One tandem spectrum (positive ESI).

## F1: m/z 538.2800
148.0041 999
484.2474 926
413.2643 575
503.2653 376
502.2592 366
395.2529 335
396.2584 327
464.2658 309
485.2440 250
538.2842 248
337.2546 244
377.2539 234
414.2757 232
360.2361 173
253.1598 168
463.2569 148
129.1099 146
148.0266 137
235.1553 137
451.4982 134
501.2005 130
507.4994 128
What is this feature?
Taurocholic acid, CC(CCC(=O)NCCS(=O)(=O)O)C1CCC2C3C(O)CC4CC(O)CCC4(C)C3CC(O)C12C or a close isomer (C26H45NO7S, [M+Na]+). Likely class: Steroids and steroid derivatives. Eluted at 4.8 min.
Peak assignments: 148.0041 = C2H7NNaO3S+ | 235.1553 = C11H23O5+ | 377.2539 = C19H37O7+ loss of C7H8NNaS | 396.2584 = C22H38NO3S+ loss of C4H7NaO4 | 413.2643 = C24H38NaO4+ loss of C2H7NO3S | 538.2842 = C26H45NNaO7S+ (precursor)
Chance of each structure for C26H45NO7S [M+Na]+: Taurocholic acid, CC(CCC(=O)NCCS(=O)(=O)O)C1CCC2C3C(O)CC4CC(O)CCC4(C)C3CC(O)C12C (45%) | CC(CCC(=O)NCCS(=O)(=O)O)C1CCC2C3CC(O)C4CC(O)CCC4(C)C3CC(O)C12C (6%) | CC(CCC(=O)NCCS(=O)(=O)O)C1C(O)CC2C3C(O)CC4CC(O)CCC4(C)C3CCC21C (6%) | CC(CCC(=O)NCCS(=O)(=O)O)C1CCC2C3(O)CCC4CC(O)CCC4(C)C3CC(O)C12C (6%) | CC(CCC(=O)NCCS(=O)(=O)O)C1CCC2C3C(O)CC4CC(O)CCC4(C)C3C(O)CC12C (5%) | not listed (32%)

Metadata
Organism: Mus musculus
Instrument: maXis
Study design: Metabolomes of organs from germ-free and specific pathogen free female mice were profiled to see how the microbiota shapes the chemistry of many body sites. Tissues were extracted with ethanol-water or methanol-water, with blanks and pooled mixes included.
Sex: female
Extract: ethanol-water (9:1)
Genotype: specific pathogen free
Method: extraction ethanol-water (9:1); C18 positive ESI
Health: healthy
Dataset: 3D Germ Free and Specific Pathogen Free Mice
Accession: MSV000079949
